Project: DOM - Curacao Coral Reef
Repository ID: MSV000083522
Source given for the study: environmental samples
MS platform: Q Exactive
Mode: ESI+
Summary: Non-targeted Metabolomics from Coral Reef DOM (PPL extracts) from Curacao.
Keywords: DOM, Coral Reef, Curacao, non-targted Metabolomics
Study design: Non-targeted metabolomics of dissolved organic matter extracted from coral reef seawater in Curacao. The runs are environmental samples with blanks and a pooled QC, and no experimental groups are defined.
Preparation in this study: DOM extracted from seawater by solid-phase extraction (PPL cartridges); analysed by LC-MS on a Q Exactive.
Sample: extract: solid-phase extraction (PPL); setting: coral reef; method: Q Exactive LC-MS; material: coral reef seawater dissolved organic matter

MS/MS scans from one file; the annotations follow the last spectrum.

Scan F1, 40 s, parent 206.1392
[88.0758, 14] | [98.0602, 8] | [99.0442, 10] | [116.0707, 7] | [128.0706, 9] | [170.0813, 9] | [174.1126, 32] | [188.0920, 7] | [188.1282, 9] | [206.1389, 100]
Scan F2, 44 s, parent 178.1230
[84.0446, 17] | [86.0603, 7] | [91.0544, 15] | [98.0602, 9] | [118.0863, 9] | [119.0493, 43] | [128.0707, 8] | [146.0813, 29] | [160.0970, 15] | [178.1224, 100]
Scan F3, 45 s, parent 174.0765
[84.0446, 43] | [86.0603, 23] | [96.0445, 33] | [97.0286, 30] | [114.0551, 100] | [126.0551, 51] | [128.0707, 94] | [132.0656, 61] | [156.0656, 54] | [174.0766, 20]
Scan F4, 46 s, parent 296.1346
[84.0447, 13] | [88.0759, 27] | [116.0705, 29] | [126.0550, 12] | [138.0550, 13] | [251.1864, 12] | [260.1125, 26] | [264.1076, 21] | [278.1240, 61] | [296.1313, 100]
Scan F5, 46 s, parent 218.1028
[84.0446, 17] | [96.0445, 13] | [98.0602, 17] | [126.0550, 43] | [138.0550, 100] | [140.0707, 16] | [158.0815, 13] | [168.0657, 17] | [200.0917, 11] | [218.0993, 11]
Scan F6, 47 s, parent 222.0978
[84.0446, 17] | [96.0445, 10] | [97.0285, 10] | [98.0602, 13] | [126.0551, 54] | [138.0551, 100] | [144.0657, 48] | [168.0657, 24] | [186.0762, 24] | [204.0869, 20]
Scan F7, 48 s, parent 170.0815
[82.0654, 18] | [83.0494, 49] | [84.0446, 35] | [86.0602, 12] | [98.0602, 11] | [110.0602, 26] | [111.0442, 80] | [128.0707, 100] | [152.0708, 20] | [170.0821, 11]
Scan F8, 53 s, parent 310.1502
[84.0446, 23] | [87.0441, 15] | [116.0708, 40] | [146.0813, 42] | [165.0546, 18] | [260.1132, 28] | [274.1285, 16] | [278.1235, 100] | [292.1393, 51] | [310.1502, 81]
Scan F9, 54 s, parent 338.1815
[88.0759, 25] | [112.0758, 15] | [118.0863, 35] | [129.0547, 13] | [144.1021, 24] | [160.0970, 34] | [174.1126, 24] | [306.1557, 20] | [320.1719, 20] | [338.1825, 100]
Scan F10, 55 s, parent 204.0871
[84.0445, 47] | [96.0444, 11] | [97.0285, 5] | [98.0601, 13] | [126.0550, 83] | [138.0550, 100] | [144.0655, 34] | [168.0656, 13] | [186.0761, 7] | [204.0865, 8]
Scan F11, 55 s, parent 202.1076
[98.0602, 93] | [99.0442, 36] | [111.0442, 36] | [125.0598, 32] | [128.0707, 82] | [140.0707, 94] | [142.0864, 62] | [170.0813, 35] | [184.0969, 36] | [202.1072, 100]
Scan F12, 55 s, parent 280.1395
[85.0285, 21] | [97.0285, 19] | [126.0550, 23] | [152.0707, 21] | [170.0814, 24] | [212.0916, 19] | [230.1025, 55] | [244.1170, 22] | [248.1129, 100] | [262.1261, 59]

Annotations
F1 (206.1392): Assigned ions: 174.1126 C8H16NO3+, 128.0706 C6H10NO2+, 99.0442 C5H7O2+, 88.0758 C4H10NO+. The ion is C9H20NO4+.
F2 (178.1230): Fragment formulas: 119.0493 C8H7O+, 91.0544 C7H7+, 84.0446 C4H6NO+. The ion is C11H16NO+.
F3 (174.0765): C7H12NO4+; most likely C7H11NO4 as [M+H]+. No structure assigned.
F4 (296.1346): Unknown.
F5 (218.1028): Fragments: 168.0657 C8H10NO3+, 138.0550 C7H8NO2+, 126.0550 C6H8NO2+, 98.0602 C5H8NO+. The ion is C9H16NO5+.
F6 (222.0978): Assigned ions: 168.0657 C8H10NO3+, 144.0657 C6H10NO3+, 138.0551 C7H8NO2+, 126.0551 C6H8NO2+. Neutral formula C8H15NO6 ([M+H]+); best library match N-acetylglucosamine, SMILES CC(O)=NC1C(O)OC(CO)C(O)C1O. Could also be N-Acetyl-D-Mannosamine (CC(O)=NC(C=O)C(O)C(O)C(O)CO).
F7 (170.0815): The ion is C8H12NO3+.
F8 (310.1502): The ion is C12H24NO8+. Class: Organooxygen compounds.
F9 (338.1815): The ion is C14H28NO8+.
F10 (204.0871): The ion is C8H14NO5+. Class: Organooxygen compounds. May be an in-source fragment.
F11 (202.1076): The ion is C9H16NO4+.
F12 (280.1395): C11H22NO7+; most likely C11H21NO7 as [M+H]+. No structure assigned. Class: Organooxygen compounds.
